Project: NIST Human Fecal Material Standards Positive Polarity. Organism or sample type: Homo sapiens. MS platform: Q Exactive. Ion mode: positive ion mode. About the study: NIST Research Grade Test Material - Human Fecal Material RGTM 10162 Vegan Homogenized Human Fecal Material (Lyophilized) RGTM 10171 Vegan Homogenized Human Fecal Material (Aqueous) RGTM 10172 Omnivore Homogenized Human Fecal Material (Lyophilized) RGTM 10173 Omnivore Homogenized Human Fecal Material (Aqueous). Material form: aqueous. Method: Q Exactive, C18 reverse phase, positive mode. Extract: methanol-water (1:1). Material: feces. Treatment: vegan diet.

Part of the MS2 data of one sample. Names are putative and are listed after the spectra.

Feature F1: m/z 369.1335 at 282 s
> 136.052 31
> 145.029 285 "C9H5O2+"
> 151.039 66 "C8H7O3+"
> 151.076 130 "C9H11O2+"
> 161.060 187 "C10H9O2+"
> 175.076 152 "C11H11O2+"
> 177.055 999 "C10H9O3+"
> 178.058 119
> 219.066 35 "C12H11O4+"
> 225.091 51
> 245.081 92 "C14H13O4+"
> 253.086 146 "C16H13O3+"
> 254.090 33
> 268.264 34
> 285.112 425 "C17H17O4+ (loss of C4H4O2)"
> 286.116 73
> 369.134 41 "C21H21O6+ (precursor)"
Feature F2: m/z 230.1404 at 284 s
> 58.066 32 "C3H8N+"
> 67.055 16 "C5H7+"
> 72.081 8 "C4H10N+"
> 79.054 14 "C6H7+"
> 81.070 19 "C6H9+"
> 82.065 20 "C5H8N+"
> 93.070 23 "C7H9+"
> 95.086 26 "C7H11+"
> 107.061 16 "C6H7N2+"
> 107.086 25 "C8H11+"
> 109.101 23 "C8H13+"
> 121.102 62 "C9H13+"
> 124.087 68 "C6H10N3+"
> 125.091 9
> 133.102 12
> 135.117 77
> 147.117 20
> 148.087 38 "C8H10N3+ (loss of C4H6N2)"
> 149.082 13 "C7H9N4+ (loss of C5H7N)"
> 149.091 9
> 149.133 48
> 161.132 9
> 175.149 9
> 189.114 26 "C10H13N4+ (loss of C2H3N)"
> 190.098 16
> 213.114 8 "C12H13N4+ (loss of NH3)"
> 226.844 8
> 230.140 999 "C12H16N5+ (precursor)"
Feature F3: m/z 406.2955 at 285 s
> 145.102 113 "C11H13+"
> 147.117 335 "C11H15+"
> 148.121 37
> 159.117 31
> 161.133 44 "C12H17+"
> 165.128 45 "C11H17O+"
> 199.149 47 "C15H19+"
> 211.149 39
> 213.164 41 "C16H21+"
> 307.242 80 "C23H31+ (loss of CH9NO4)"
> 325.253 744 "C23H33O+ (loss of CH7NO3)"
> 326.256 205
> 335.237 77 "C24H31O+ (loss of H9NO3)"
> 353.248 211 "C24H33O2+ (loss of 2 H2O + NH3)"
> 354.251 58
> 371.258 999 "C24H35O3+ (loss of H2O + NH3)"
> 372.262 275
> 389.269 171 "C24H37O4+ (loss of NH3)"
> 390.272 58
Feature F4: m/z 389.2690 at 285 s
> 71.086 64 "C5H11+"
> 107.086 76 "C8H11+"
> 119.086 102 "C9H11+"
> 133.102 78 "C10H13+"
> 145.102 391 "C11H13+"
> 147.117 711 "C11H15+"
> 148.120 83
> 149.024 467 "C8H5O3+"
> 149.133 78 "C11H17+"
> 159.117 109 "C12H15+"
> 161.133 105 "C12H17+"
> 165.128 72 "C11H17O+"
> 199.149 128 "C15H19+"
> 201.165 62 "C15H21+"
> 211.149 89 "C16H19+"
> 213.164 145 "C16H21+"
> 307.242 151 "C23H31+ (loss of CH6O4)"
> 309.258 274 "C23H33+ (loss of CH4O4)"
> 325.253 999 "C23H33O+ (loss of CH2O2 + H2O)"
> 326.256 293
> 335.237 121 "C24H31O+ (loss of 3 H2O)"
> 337.253 72
> 353.248 235 "C24H33O2+ (loss of 2 H2O)"
> 354.251 79
> 355.264 191
> 371.258 540 "C24H35O3+ (loss of H2O)"
> 372.262 162
> 373.275 80
Feature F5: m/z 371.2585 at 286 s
> 81.070 70 "C6H9+"
> 90.977 154
> 95.086 80 "C7H11+"
> 105.070 105 "C8H9+"
> 107.086 104 "C8H11+"
> 109.102 87 "C8H13+"
> 119.086 127 "C9H11+"
> 121.102 77 "C9H13+"
> 133.102 116 "C10H13+"
> 145.102 372 "C11H13+"
> 147.117 923 "C11H15+"
> 148.120 115
> 159.117 102 "C12H15+"
> 161.133 149 "C12H17+"
> 165.128 102 "C11H17O+"
> 185.133 66 "C14H17+"
> 199.149 134 "C15H19+"
> 211.149 94 "C16H19+"
> 213.164 113 "C16H21+"
> 268.264 254
> 307.242 170 "C23H31+ (loss of CH2O2 + H2O)"
> 308.245 72
> 325.253 999 "C23H33O+ (loss of CH2O2)"
> 326.256 293
> 335.238 104 "C24H31O+ (loss of 2 H2O)"
> 353.248 175 "C24H33O2+ (loss of H2O)"
> 355.263 131
> 371.259 350 "C24H35O3+ (precursor)"
Feature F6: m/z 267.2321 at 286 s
> 55.055 131 "C4H7+"
> 57.070 81 "C4H9+"
> 60.045 76
> 67.055 394 "C5H7+"
> 69.070 224 "C5H9+"
> 71.049 200 "C4H7O+"
> 71.086 73 "C5H11+"
> 79.055 95 "C6H7+"
> 81.070 699 "C6H9+"
> 83.086 335 "C6H11+"
> 85.065 78 "C5H9O+"
> 90.977 109
> 93.070 234 "C7H9+"
> 95.086 999 "C7H11+"
> 96.089 81
> 97.101 168 "C7H13+"
> 107.086 184 "C8H11+"
> 109.101 625 "C8H13+"
> 119.086 79 "C9H11+"
> 121.102 213 "C9H13+"
> 123.117 197 "C9H15+"
> 133.102 93 "C10H13+"
> 135.117 362 "C10H15+"
> 149.133 330 "C11H17+"
> 226.253 305
> 231.211 91 "C17H27+ (loss of 2 H2O)"
> 249.222 94 "C17H29O+ (loss of H2O)"
> 267.232 273 "C17H31O2+ (precursor)"
Feature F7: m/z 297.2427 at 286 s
> 67.055 492 "C5H7+"
> 69.070 371 "C5H9+"
> 71.086 665 "C5H11+"
> 79.054 182 "C6H7+"
> 81.070 838 "C6H9+"
> 83.086 241 "C6H11+"
> 93.070 245 "C7H9+"
> 95.086 800 "C7H11+"
> 97.101 203 "C7H13+"
> 98.060 372
> 99.081 547 "C6H11O+"
> 105.070 153 "C8H9+"
> 107.086 271 "C8H11+"
> 109.101 488 "C8H13+"
> 121.101 245 "C9H13+"
> 123.117 263 "C9H15+"
> 135.117 307 "C10H15+"
> 137.133 156 "C10H17+"
> 147.117 455 "C11H15+"
> 163.112 152 "C11H15O+"
> 163.148 194 "C12H19+"
> 169.065 177
> 227.071 498
> 243.211 199 "C18H27+ (loss of 3 H2O)"
> 261.221 306 "C18H29O+ (loss of 2 H2O)"
> 279.232 999 "C18H31O2+ (loss of H2O)"
> 280.236 212
> 280.264 233
Feature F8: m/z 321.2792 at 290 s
> 67.055 548 "C5H7+"
> 69.070 226 "C5H9+"
> 79.054 199 "C6H7+"
> 81.034 130 "C5H5O+"
> 81.070 999 "C6H9+"
> 83.086 237 "C6H11+"
> 87.044 321 "C4H7O2+"
> 91.054 162 "C7H7+"
> 93.070 337 "C7H9+"
> 95.086 893 "C7H11+"
> 97.101 138 "C7H13+"
> 107.086 308 "C8H11+"
> 109.101 539 "C8H13+"
> 113.060 295 "C6H9O2+"
> 119.086 174 "C9H11+"
> 121.102 430 "C9H13+"
> 123.117 208 "C9H15+"
> 133.102 317 "C10H13+"
> 135.117 240 "C10H15+"
> 137.133 153 "C10H17+"
> 145.102 120 "C11H13+"
> 147.117 120 "C11H15+"
> 149.133 134 "C11H17+"
> 161.133 137 "C12H17+"
> 163.148 127 "C12H19+"
> 285.258 122 "C21H33+ (loss of 2 H2O)"
> 303.269 137 "C21H35O+ (loss of H2O)"
> 321.279 242 "C21H37O2+ (precursor)"
Feature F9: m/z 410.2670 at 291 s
> 69.070 63 "C5H9+"
> 70.066 44 "C4H8N+"
> 81.070 62 "C6H9+"
> 83.086 90 "C6H11+"
> 84.081 117 "C5H10N+"
> 85.065 43 "C5H9O+"
> 91.888 62
> 98.984 66 "H4O4P+"
> 109.101 59 "C8H13+"
> 111.117 49 "C8H15+"
> 119.086 48 "C9H11+"
> 124.161 43
> 135.081 52 "C9H11O+"
> 153.923 49
> 155.011 71 "C3H8O5P+"
> 175.112 45 "C12H15O+"
> 235.146 54 "C11H24O3P+"
> 238.253 999 "C16H32N+"
> 239.256 291
> 256.264 435 "C16H34NO+"
> 257.267 50
> 284.711 46
> 310.907 45
> 336.230 74 "C16H35NO4P+ (loss of C3H6O2)"
> 357.279 50
> 392.255 215
> 393.259 56
> 410.267 162 "C19H41NO6P+ (precursor)"
Feature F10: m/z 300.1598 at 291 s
> 57.070 264 "C4H9+"
> 67.055 157 "C5H7+"
> 69.070 95 "C5H9+"
> 79.055 104 "C6H7+"
> 81.070 178 "C6H9+"
> 83.086 80 "C6H11+"
> 89.060 84
> 91.054 55 "C7H7+"
> 95.086 190 "C7H11+"
> 97.101 61 "C7H13+"
> 109.101 109 "C8H13+"
> 123.117 55 "C9H15+"
> 131.050 319 "C9H7O+"
> 133.086 73
> 135.044 125 "C8H7O2+"
> 137.133 67 "C10H17+"
> 141.070 111 "C11H9+"
> 159.044 58 "C10H7O2+"
> 161.060 227 "C10H9O2+"
> 169.065 401 "C12H9O+"
> 170.068 70
> 171.081 57 "C12H11O+"
> 186.912 164
> 197.060 278 "C13H9O2+"
> 199.076 257 "C13H11O2+"
> 201.092 188 "C13H13O2+ (loss of C5H9NO)"
> 227.071 999 "C14H11O3+ (loss of C4H11N)"
> 228.074 165
Feature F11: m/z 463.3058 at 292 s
> 81.070 151 "C6H9+"
> 83.086 55 "C6H11+"
> 91.888 57
> 95.086 120 "C7H11+"
> 99.044 54 "C5H7O2+"
> 109.101 66 "C8H13+"
> 119.086 74 "C9H11+"
> 133.102 90 "C10H13+"
> 141.092 62 "C8H13O2+"
> 142.027 72
> 143.086 61 "C11H11+"
> 145.102 92 "C11H13+"
> 147.117 60 "C11H15+"
> 149.096 107 "C10H13O+"
> 149.133 57 "C11H17+"
> 159.117 106 "C12H15+"
> 173.133 62 "C13H17+"
> 187.148 81 "C14H19+"
> 199.149 55 "C15H19+"
> 253.195 394 "C19H25+"
> 254.199 125
> 268.700 57
> 271.206 999 "C19H27O+"
> 272.210 276
> 289.217 419 "C19H29O2+"
> 290.220 115
> 299.258 64
> 463.306 148 "C27H43O6+ (precursor)"
Feature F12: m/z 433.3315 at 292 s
> 69.070 97 "C5H9+"
> 81.070 170 "C6H9+"
> 85.065 100 "C5H9O+"
> 89.060 122
> 95.086 107 "C7H11+"
> 107.086 115 "C8H11+"
> 109.102 86 "C8H13+"
> 119.086 257 "C9H11+"
> 120.089 109
> 121.102 135 "C9H13+"
> 133.101 73 "C10H13+"
> 135.081 163 "C9H11O+"
> 135.118 87 "C10H15+"
> 145.102 92 "C11H13+"
> 147.117 162 "C11H15+"
> 159.117 107 "C12H15+"
> 161.133 146 "C12H17+"
> 165.091 73 "C10H13O2+"
> 193.875 64
> 255.211 870 "C19H27+"
> 256.215 196
> 273.222 999 "C19H29O+"
> 274.225 248
> 375.251 69
> 399.325 66
> 415.322 247 "C27H43O3+ (loss of H2O)"
> 416.325 86
> 433.332 187 "C27H45O4+ (precursor)"
Feature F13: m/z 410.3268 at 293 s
> 81.070 81 "C6H9+"
> 95.086 77 "C7H11+"
> 107.086 56 "C8H11+"
> 109.101 60 "C8H13+"
> 121.101 59 "C9H13+"
> 133.102 48 "C10H13+"
> 135.117 98 "C10H15+"
> 147.117 65 "C11H15+"
> 149.133 65 "C11H17+"
> 161.133 80 "C12H17+"
> 163.148 40 "C12H19+"
> 175.148 64 "C13H19+"
> 189.164 51 "C14H21+"
> 195.139 76 "C12H19O2+"
> 201.164 43 "C15H21+"
> 215.180 102 "C16H23+"
> 221.154 74 "C14H21O2+"
> 229.195 44
> 238.253 53
> 243.211 53
> 247.170 64
> 261.185 37
> 275.201 43
> 321.258 64 "C24H33+ (loss of H11NO4)"
> 339.268 134 "C24H35O+ (loss of H9NO3)"
> 340.272 45
> 357.279 999 "C24H37O2+ (loss of 2 H2O + NH3)"
> 358.283 296
Feature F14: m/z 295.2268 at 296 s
> 57.070 252 "C4H9+"
> 67.055 441 "C5H7+"
> 69.070 382 "C5H9+"
> 79.054 218 "C6H7+"
> 81.070 879 "C6H9+"
> 83.086 391 "C6H11+"
> 85.101 307 "C6H13+"
> 90.977 431
> 91.054 262 "C7H7+"
> 93.070 463 "C7H9+"
> 95.086 999 "C7H11+"
> 97.101 352 "C7H13+"
> 105.070 227 "C8H9+"
> 107.086 574 "C8H11+"
> 109.101 648 "C8H13+"
> 113.096 341 "C7H13O+"
> 121.102 468 "C9H13+"
> 123.117 236 "C9H15+"
> 133.102 559 "C10H13+"
> 135.117 490 "C10H15+"
> 147.117 354 "C11H15+"
> 149.133 431 "C11H17+"
> 161.133 272 "C12H17+"
> 163.148 290 "C12H19+"
> 203.180 245 "C15H23+ (loss of C3H8O3)"
> 277.216 694 "C18H29O2+ (loss of H2O)"
> 279.232 383
> 295.226 347 "C18H31O3+ (precursor)"
Feature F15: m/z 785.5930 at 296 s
> 81.070 54 "C6H9+"
> 95.086 51 "C7H11+"
> 107.086 36
> 109.101 37
> 121.101 47 "C9H13+"
> 135.117 77 "C10H15+"
> 147.117 48 "C11H15+"
> 149.133 55 "C11H17+"
> 161.133 54 "C12H17+"
> 163.148 35
> 175.149 57 "C13H19+"
> 189.164 46 "C14H21+"
> 195.139 63 "C12H19O2+"
> 201.164 33
> 203.180 31
> 215.180 91 "C16H23+"
> 221.154 55 "C14H21O2+"
> 229.195 40 "C17H25+"
> 243.211 60 "C18H27+"
> 247.169 48 "C16H23O2+"
> 261.185 35
> 275.201 38
> 321.258 57 "C24H33+"
> 339.269 138 "C24H35O+"
> 340.272 32
> 357.279 999 "C24H37O2+"
> 358.283 265
Feature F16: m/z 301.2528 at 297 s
> 67.055 719 "C5H7+"
> 69.070 86 "C5H9+"
> 79.055 75 "C6H7+"
> 81.034 426 "C5H5O+"
> 81.070 969 "C6H9+"
> 93.070 131 "C7H9+"
> 95.049 93 "C6H7O+"
> 95.086 999 "C7H11+"
> 105.070 89 "C8H9+"
> 107.086 116 "C8H11+"
> 109.101 453 "C8H13+"
> 119.086 122 "C9H11+"
> 121.065 133 "C8H9O+"
> 121.101 217 "C9H13+"
> 123.117 325 "C9H15+"
> 131.086 145 "C10H11+"
> 133.102 122 "C10H13+"
> 135.081 92 "C9H11O+"
> 135.117 132 "C10H15+"
> 137.133 173 "C10H17+"
> 145.102 122 "C11H13+"
> 147.117 96 "C11H15+"
> 149.096 80 "C10H13O+"
> 159.117 82 "C12H15+"
> 161.133 87 "C12H17+"
> 171.117 91 "C13H15+"
> 283.242 116 "C21H31+ (loss of H2O)"
> 301.253 516 "C21H33O+ (precursor)"
Feature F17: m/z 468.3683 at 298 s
> 81.070 55 "C6H9+"
> 93.070 42 "C7H9+"
> 95.086 47 "C7H11+"
> 97.101 54 "C7H13+"
> 105.070 44 "C8H9+"
> 107.086 51 "C8H11+"
> 109.101 42 "C8H13+"
> 119.086 37 "C9H11+"
> 121.101 43 "C9H13+"
> 133.102 39 "C10H13+"
> 135.117 44 "C10H15+"
> 145.102 114 "C11H13+"
> 147.117 46 "C11H15+"
> 159.117 89 "C12H15+"
> 173.133 40 "C13H17+"
> 199.149 41 "C15H19+"
> 213.164 87 "C16H21+"
> 215.180 39 "C16H23+"
> 227.180 73 "C17H23+"
> 241.195 48 "C18H25+"
> 253.196 40 "C19H25+"
> 255.211 56 "C19H27+"
> 287.200 50
> 379.300 44 "C27H39O+ (loss of H11NO4)"
> 397.311 999 "C27H41O2+ (loss of H9NO3)"
> 398.314 337
> 415.321 400 "C27H43O3+ (loss of 2 H2O + NH3)"
> 416.324 136
Feature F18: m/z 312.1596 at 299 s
> 69.070 141 "C5H9+"
> 84.081 73 "C5H10N+"
> 86.097 95 "C5H12N+"
> 112.076 530 "C6H10NO+"
> 113.079 34
> 131.049 97 "C9H7O+"
> 141.070 181 "C11H9+"
> 161.060 72 "C10H9O2+"
> 164.107 46 "C10H14NO+"
> 169.065 507 "C12H9O+"
> 170.068 66
> 197.060 186 "C13H9O2+"
> 198.064 34
> 199.076 204 "C13H11O2+"
> 200.079 31
> 227.070 999 "C14H11O3+ (loss of C5H11N)"
> 228.074 168
> 312.160 236 "C19H22NO3+ (precursor)"
Feature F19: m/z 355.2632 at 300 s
> 67.055 341 "C5H7+"
> 69.070 241 "C5H9+"
> 79.055 236 "C6H7+"
> 81.070 545 "C6H9+"
> 93.070 458 "C7H9+"
> 95.086 388 "C7H11+"
> 97.065 279 "C6H9O+"
> 105.070 203 "C8H9+"
> 107.086 377 "C8H11+"
> 109.101 355 "C8H13+"
> 111.081 261 "C7H11O+"
> 119.086 183 "C9H11+"
> 121.102 479 "C9H13+"
> 123.117 191 "C9H15+"
> 131.086 189 "C10H11+"
> 133.102 373 "C10H13+"
> 135.117 581 "C10H15+"
> 145.101 233 "C11H13+"
> 147.117 197 "C11H15+"
> 149.133 284 "C11H17+"
> 151.112 245 "C10H15O+"
> 159.117 288 "C12H15+"
> 161.132 193 "C12H17+"
> 177.128 173 "C12H17O+"
> 213.164 180 "C16H21+"
> 319.243 175 "C24H31+ (loss of 2 H2O)"
> 337.253 531 "C24H33O+ (loss of H2O)"
> 355.264 999 "C24H35O2+ (precursor)"
Feature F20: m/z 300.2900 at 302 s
> 57.070 67 "C4H9+"
> 58.066 135 "C3H8N+"
> 67.055 51 "C5H7+"
> 69.070 17 "C5H9+"
> 71.086 46 "C5H11+"
> 81.034 20 "C5H5O+"
> 81.070 64 "C6H9+"
> 83.086 12 "C6H11+"
> 85.101 27 "C6H13+"
> 89.060 22
> 95.049 11 "C6H7O+"
> 95.086 81 "C7H11+"
> 97.102 11 "C7H13+"
> 104.071 227 "C4H10NO2+"
> 107.086 12 "C8H11+"
> 109.101 29 "C8H13+"
> 112.076 29 "C6H10NO+"
> 121.101 23 "C9H13+"
> 123.117 19 "C9H15+"
> 133.102 12 "C10H13+"
> 135.117 14 "C10H15+"
> 145.102 16
> 173.133 13
> 186.913 16
> 227.071 13
> 282.279 65 "C18H36NO+ (loss of H2O)"
> 283.282 11
> 300.290 999 "C18H38NO2+ (precursor)"
Feature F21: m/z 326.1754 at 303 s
> 55.055 37
> 70.066 80 "C4H8N+"
> 71.073 32
> 72.081 103 "C4H10N+"
> 98.060 999 "C5H8NO+"
> 99.064 50
> 103.054 36
> 124.076 49 "C7H10NO+"
> 131.050 481 "C9H7O+"
> 132.053 46
> 135.044 34
> 137.084 41
> 150.092 97 "C9H12NO+"
> 161.060 302 "C10H9O2+"
> 162.063 31
> 165.115 687 "C10H15NO+•"
> 166.118 66
> 227.107 78 "C15H15O2+ (loss of C5H9NO)"
> 255.102 45 "C16H15O3+ (loss of C4H9N)"
> 326.175 641 "C20H24NO3+ (precursor)"
Feature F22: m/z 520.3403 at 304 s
> 60.081 75 "C3H10N+"
> 86.097 202 "C5H12N+"
> 104.107 912 "C5H14NO+"
> 105.111 45
> 125.000 71 "C2H6O4P+"
> 184.074 999 "C5H15NO4P+"
> 185.077 54
> 520.340 51 "C26H51NO7P+ (precursor)"

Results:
F1 (369.1335): Neutral formula C21H20O6 ([M+H]+); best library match curcumin, SMILES Oc1ccc(C=CC(=O)CC(=O)C=Cc2ccc(O)c(OC)c2)cc1OC. The isomer COc1cc(C=CC(=O)C=C(O)C=Cc2ccc(O)c(OC)c2)ccc1O fits about as well. (Phenylpropanoids and polyketides > Diarylheptanoids)
F2 (230.1404): Ion formula probably C12H16N5+.
F3 (406.2955): Composition C24H40NO4+; not identified further. Likely class: Steroids and steroid derivatives.
F4 (389.2690): Composition C24H37O4+; not identified further. Likely class: Steroids and steroid derivatives. Possibly an in-source product of F3.
F5 (371.2585): Composition C24H35O3+; not identified further. Possibly an in-source product of F3.
F6 (267.2321): Composition C17H31O2+; not identified further.
F7 (297.2427): Composition C18H33O3+; not identified further.
F8 (321.2792): Composition C21H37O2+; not identified further.
F9 (410.2670): [M+H]+ of LPE O-14:1, C19H40NO6P.
F10 (300.1598): Composition C18H22NO3+; not identified further. Likely class: Benzodioxoles.
F11 (463.3058): C27H43O6+; most likely C27H42O6 as [M+H]+. No structure assigned.
F12 (433.3315): Composition C27H45O4+; not identified further.
F13 (410.3268): [M+NH4]+ of Deoxycholic acid (C24H40O4); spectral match. CC(CCC(=O)O)C1CCC2C3CCC4CC(O)CCC4(C)C3CC(O)C12C The spectrum does not separate it from ChenoDeoxyCholic acid (CC(CCC(=O)O)C1CCC2C3C(O)CC4CC(O)CCC4(C)C3CCC12C). (Steroids and steroid derivatives)
F14 (295.2268): Composition C18H31O3+; not identified further.
F15 (785.5930): Composition C48H81O8+; not identified further.
Candidates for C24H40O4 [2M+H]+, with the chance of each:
- Deoxycholic acid, CC(CCC(=O)O)C1CCC2C3CCC4CC(O)CCC4(C)C3CC(O)C12C, p=0.30
- ChenoDeoxyCholic acid, CC(CCC(=O)O)C1CCC2C3C(O)CC4CC(O)CCC4(C)C3CCC12C, p=0.13
- Hyodeoxycholic acid, CC(CCC(=O)O)C1CCC2C3CC(O)C4CC(O)CCC4(C)C3CCC12C, p=0.05
- CC(CCC(=O)O)C1CCC2C3CCC4CC(O)CCC4(C)C3C(O)CC12C, p=0.04
- 1beta,3alpha-Dihydroxy-5beta-cholan-24-oic Acid, CC(CCC(=O)O)C1CCC2C3CCC4CC(O)CC(O)C4(C)C3CCC12C, p=0.03
- not listed, p=0.45
F16 (301.2528): Composition C21H33O+; not identified further.
F17 (468.3683): trihydroxycholestanoic acid, C27H46O5, [M+NH4]+, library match (level 2). SMILES CC(CCCC(C)C1CCC2C3C(O)CC4CC(O)CCC4(C)C3CC(O)C12C)C(=O)O. Belongs to Lipids and lipid-like molecules > Steroids and steroid derivatives.
F18 (312.1596): Composition C19H22NO3+; not identified further. Likely class: Benzodioxoles.
F19 (355.2632): Composition C24H35O2+; not identified further. May be an in-source fragment.
F20 (300.2900): Composition C18H38NO2+; not identified further.
F21 (326.1754): Composition C20H24NO3+; not identified further. Likely class: Benzodioxoles.
F22 (520.3403): [M+H]+ of LPC 18:2, C26H50NO7P (rule-based lipid annotation). The chain is known only by its carbons and double bonds.
